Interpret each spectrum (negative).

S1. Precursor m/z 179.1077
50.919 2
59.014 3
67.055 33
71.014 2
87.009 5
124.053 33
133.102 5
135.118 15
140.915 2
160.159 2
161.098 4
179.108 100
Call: Composition C11H15O2-; not identified further. Class: Fatty Acyls. (p = 0.99). Energy setting: 27.5.
Peaks: 179.108 = C11H15O2- precursor; 161.098 = C11H13O- (loss of H2O); 135.118 = C10H15- (loss of CO2); 133.102 = C10H13- (loss of CH2O2); 124.053 = C7H8O2-•; 71.014 = C3H3O2-; 67.055 = C5H7-; 59.014 = C2H3O2-

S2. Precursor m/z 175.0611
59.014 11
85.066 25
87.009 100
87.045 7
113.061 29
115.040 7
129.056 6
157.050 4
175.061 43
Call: Composition C7H11O5-; not identified further. (p = 1.00). Energy setting: 27.5.
Peaks: 175.061 = C7H11O5- precursor; 129.056 = C6H9O3- (loss of CH2O2); 115.040 = C5H7O3- (loss of C2H4O2); 113.061 = C6H9O2- (loss of CH2O3); 87.045 = C4H7O2- (loss of C3H4O3); 87.009 = C3H3O3- (loss of C4H8O2); 85.066 = C5H9O- (loss of C2H2O4); 59.014 = C2H3O2-

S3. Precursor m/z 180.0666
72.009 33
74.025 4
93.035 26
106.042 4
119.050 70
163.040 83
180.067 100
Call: Tyrosine, C9H11NO3, [M-H]-, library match (level 2). SMILES NC(Cc1ccc(O)cc1)C(=O)O. Energy setting: 27.5.
Peaks: 180.067 = C9H10NO3- precursor; 163.040 = C9H7O3- (loss of NH3); 119.050 = C8H7O- (loss of CH3NO2); 93.035 = C6H5O- from *c1ccc(O)cc1; 74.025 = C2H4NO2- glycinate; 72.009 = C2H2NO2-

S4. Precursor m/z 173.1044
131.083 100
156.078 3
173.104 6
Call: [M-H]- of C6H14N4O2: Arginine, NC(N)=NCCCC(N)C(=O)O. Class: Carboxylic acids and derivatives. (p = 0.92). Energy setting: 27.5.
Peaks: 173.104 = C6H13N4O2- precursor; 131.083 = C5H11N2O2- (loss of CH2N2)
Possible structures for C6H14N4O2 [M-H]- (probability): Arginine, NC(N)=NCCCC(N)C(=O)O: 0.92; something else: 0.08

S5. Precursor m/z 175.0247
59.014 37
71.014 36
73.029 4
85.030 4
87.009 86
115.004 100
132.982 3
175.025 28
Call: Level 2: Ascorbic acid | C6H8O6 | [M-H]- | O=C1OC(C(O)CO)C(O)=C1O Alternative with the same formula: OCC(O)c1oc(O)c(O)c1O. Energy setting: 27.5.
Peaks: 175.025 = C6H7O6- precursor; 115.004 = C4H3O4- (loss of C2H4O2); 87.009 = C3H3O3- (loss of C3H4O3); 85.030 = C4H5O2- (loss of C2H2O4); 73.029 = C3H5O2-; 71.014 = C3H3O2-; 59.014 = C2H3O2-

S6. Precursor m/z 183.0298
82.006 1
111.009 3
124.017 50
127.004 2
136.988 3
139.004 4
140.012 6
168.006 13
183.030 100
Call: [M-H]-, C8H8O5, COC(=O)c1cc(O)c(O)c(O)c1, Methylgallate [level 2]. Belongs to Benzenoids > Benzene and substituted derivatives. Energy setting: 27.5.
Peaks: 183.030 = C8H7O5- precursor; 168.006 = C7H4O5-•; 140.012 = C6H4O4-•; 127.004 = C5H3O4- (loss of C3H4O); 124.017 = C6H4O3-•; 111.009 = C5H3O3- (loss of C3H4O2)

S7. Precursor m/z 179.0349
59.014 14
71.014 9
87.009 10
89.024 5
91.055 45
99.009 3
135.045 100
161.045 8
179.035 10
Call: C9H7O4-; most likely C9H8O4 as [M-H]-. No structure assigned. (p = 0.97). Energy setting: 27.5.
Peaks: 179.035 = C9H7O4- precursor; 135.045 = C8H7O2- (loss of CO2); 91.055 = C7H7- (loss of C2O4); 87.009 = C3H3O3- (loss of C6H4O); 71.014 = C3H3O2-; 59.014 = C2H3O2-

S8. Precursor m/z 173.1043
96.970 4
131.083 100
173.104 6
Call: C6H13N4O2-; most likely C6H14N4O2 as [M-H]-. No structure assigned. Class: Carboxylic acids and derivatives. (p = 0.99). Energy setting: 27.5.
Peaks: 173.104 = C6H13N4O2- precursor; 131.083 = C5H11N2O2- (loss of CH2N2)
Possible structures for C6H14N4O2 [M-H]- (probability): Arginine, NC(N)=NCCCC(N)C(=O)O: 0.45; 3-amino-5-(diaminomethylideneamino)pentanoic acid, N=C(N)NCCC(N)CC(=O)O: 0.04; 2-amino-4-[carbamimidoyl(methyl)amino]butanoic acid, CN(CCC(N)C(=O)O)C(=N)N: 0.03; something else: 0.48

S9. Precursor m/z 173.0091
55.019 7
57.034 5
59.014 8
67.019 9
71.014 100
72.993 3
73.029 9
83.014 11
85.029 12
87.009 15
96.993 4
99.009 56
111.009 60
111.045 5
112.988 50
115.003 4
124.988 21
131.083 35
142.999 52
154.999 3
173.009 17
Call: C6H6O6, [M-H]-: Dehydroascorbic acid or an isomer (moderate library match). O1C(=O)C(=O)C(=O)C1C(O)CO. Energy setting: 27.5.
Peaks: 173.009 = C6H5O6- precursor; 142.999 = C5H3O5- (loss of CH2O); 115.003 = C4H3O4- (loss of C2H2O2); 112.988 = C4HO4- (loss of C2H4O2); 111.009 = C5H3O3- (loss of CH2O3); 99.009 = C4H3O3- (loss of C2H2O3); 96.993 = C4HO3- (loss of C2H4O3); 87.009 = C3H3O3- (loss of C3H2O3); 85.029 = C4H5O2- (loss of C2O4); 83.014 = C4H3O2- (loss of C2H2O4); 73.029 = C3H5O2- (loss of C3O4); 72.993 = C2HO3-; 71.014 = C3H3O2-; 67.019 = C4H3O-; 59.014 = C2H3O2-; 57.034 = C3H5O-; 55.019 = C3H3O-

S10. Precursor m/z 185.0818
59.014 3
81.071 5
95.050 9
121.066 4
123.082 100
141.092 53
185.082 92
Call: C9H13O4-; most likely C9H14O4 as [M-H]-. No structure assigned. (p = 0.98). Energy setting: 27.5.
Peaks: 185.082 = C9H13O4- precursor; 141.092 = C8H13O2- (loss of CO2); 123.082 = C8H11O- (loss of CH2O3); 95.050 = C6H7O- (loss of C3H6O3); 81.071 = C6H9-

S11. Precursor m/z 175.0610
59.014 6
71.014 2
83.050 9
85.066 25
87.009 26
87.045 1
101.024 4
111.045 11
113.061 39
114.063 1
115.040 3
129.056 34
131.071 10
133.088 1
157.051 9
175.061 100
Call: Level 3: related to the [M-H]- ion of 3-Hydroxyglutaric acid, O=C(O)CC(O)CC(=O)O, with +C2H4 (+28.0313 Da). Ion C7H11O5-, neutral C7H12O5. Treat the relationship as a lead only. Energy setting: 27.5.
Peaks: 175.061 = C7H11O5- precursor; 157.051 = C7H9O4- (loss of H2O); 131.071 = C6H11O3- (loss of CO2); 129.056 = C6H9O3- (loss of CH2O2); 115.040 = C5H7O3- (loss of C2H4O2); 113.061 = C6H9O2- (loss of CH2O3); 101.024 = C4H5O3- (loss of C3H6O2); 87.045 = C4H7O2- (loss of C3H4O3); 87.009 = C3H3O3- (loss of C4H8O2); 85.066 = C5H9O- (loss of C2H2O4); 59.014 = C2H3O2-

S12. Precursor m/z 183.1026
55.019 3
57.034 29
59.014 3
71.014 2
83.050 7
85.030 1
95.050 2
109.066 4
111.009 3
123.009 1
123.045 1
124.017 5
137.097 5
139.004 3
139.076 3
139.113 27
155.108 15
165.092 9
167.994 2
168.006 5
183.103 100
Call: Composition C10H15O3-; not identified further. (p = 1.00). Energy setting: 27.5.
Peaks: 183.103 = C10H15O3- precursor; 165.092 = C10H13O2- (loss of H2O); 155.108 = C9H15O2- (loss of CO); 139.113 = C9H15O- (loss of CO2); 139.076 = C8H11O2- (loss of C2H4O); 137.097 = C9H13O- (loss of CH2O2); 123.045 = C7H7O2- (loss of C3H8O); 111.009 = C5H3O3- (loss of C5H12); 109.066 = C7H9O- (loss of C3H6O2); 95.050 = C6H7O- (loss of C4H8O2); 83.050 = C5H7O-; 71.014 = C3H3O2-; 59.014 = C2H3O2-; 57.034 = C3H5O-; 55.019 = C3H3O-

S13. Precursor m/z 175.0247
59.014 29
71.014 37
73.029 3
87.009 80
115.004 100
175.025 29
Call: Ascorbic acid, C6H8O6, [M-H]-, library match (level 2). SMILES O=C1OC(C(O)CO)C(O)=C1O The spectrum does not separate it from OCC(O)c1oc(O)c(O)c1O. Class: Dihydrofurans. Energy setting: 27.5.
Peaks: 175.025 = C6H7O6- precursor; 115.004 = C4H3O4- (loss of C2H4O2); 87.009 = C3H3O3- (loss of C3H4O3); 73.029 = C3H5O2-; 71.014 = C3H3O2-; 59.014 = C2H3O2-

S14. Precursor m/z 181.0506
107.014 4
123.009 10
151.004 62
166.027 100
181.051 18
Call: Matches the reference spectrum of Syringaldehyde. Formula C9H10O4, ion [M-H]-, structure COc1cc(C=O)cc(OC)c1O. Energy setting: 27.5.
Peaks: 181.051 = C9H9O4- precursor; 166.027 = C8H6O4-•

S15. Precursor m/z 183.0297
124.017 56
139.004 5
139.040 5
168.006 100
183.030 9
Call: C8H7O5-; most likely C8H8O5 as [M-H]-. No structure assigned. Class: Benzene and substituted derivatives. (p = 0.98). Energy setting: 27.5.
Peaks: 183.030 = C8H7O5- precursor; 168.006 = C7H4O5-•; 139.040 = C7H7O3- (loss of CO2); 124.017 = C6H4O3-•

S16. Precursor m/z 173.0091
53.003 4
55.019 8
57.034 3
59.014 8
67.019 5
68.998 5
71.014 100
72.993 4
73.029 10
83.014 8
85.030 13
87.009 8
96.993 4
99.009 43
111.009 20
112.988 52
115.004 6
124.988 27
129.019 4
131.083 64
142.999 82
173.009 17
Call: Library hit: Dehydroascorbic acid; C6H6O6; [M-H]-; O=C1OC(C(O)CO)C(=O)C1=O. Belongs to Organoheterocyclic compounds / Lactones. Energy setting: 27.5.
Peaks: 173.009 = C6H5O6- precursor; 142.999 = C5H3O5- (loss of CH2O); 129.019 = C5H5O4- (loss of CO2); 115.004 = C4H3O4- (loss of C2H2O2); 112.988 = C4HO4- from *C1OC(=O)C(=O)C1=O; 111.009 = C5H3O3- (loss of CH2O3); 99.009 = C4H3O3- (loss of C2H2O3); 96.993 = C4HO3- (loss of C2H4O3); 87.009 = C3H3O3- (loss of C3H2O3); 85.030 = C4H5O2- (loss of C2O4); 83.014 = C4H3O2- (loss of C2H2O4); 73.029 = C3H5O2- (loss of C3O4); 72.993 = C2HO3-; 71.014 = C3H3O2-; 68.998 = C3HO2-; 67.019 = C4H3O-; 59.014 = C2H3O2- acetate or sugar cross-ring ion; 57.034 = C3H5O-; 55.019 = C3H3O-; 53.003 = C3HO-

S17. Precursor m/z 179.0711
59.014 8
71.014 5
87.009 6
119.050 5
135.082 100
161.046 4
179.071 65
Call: C10H11O3-; most likely C10H12O3 as [M-H]-. No structure assigned. (p = 0.93). Energy setting: 27.5.
Peaks: 179.071 = C10H11O3- precursor; 135.082 = C9H11O- (loss of CO2); 119.050 = C8H7O- (loss of C2H4O2); 87.009 = C3H3O3- (loss of C7H8); 71.014 = C3H3O2-; 59.014 = C2H3O2-

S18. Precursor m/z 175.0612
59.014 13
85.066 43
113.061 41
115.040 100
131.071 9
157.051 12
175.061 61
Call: 2-Isopropylmalic acid, C7H12O5, [M-H]-, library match (level 2). SMILES CC(C)C(O)(CC(=O)O)C(=O)O. Energy setting: 27.5.
Peaks: 175.061 = C7H11O5- precursor; 157.051 = C7H9O4- (loss of H2O); 131.071 = C6H11O3- (loss of CO2); 115.040 = C5H7O3- from *C(O)(C(=O)O)C(C)C; 113.061 = C6H9O2- (loss of CH2O3); 85.066 = C5H9O- (loss of C2H2O4); 59.014 = C2H3O2- acetate or sugar cross-ring ion

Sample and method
Source given for the study: Ardisia japonica
Mass spectrometer: Q Exactive
Dataset: Reference metabolome of Ardisia japonica, several tissues, redundant spectra removed
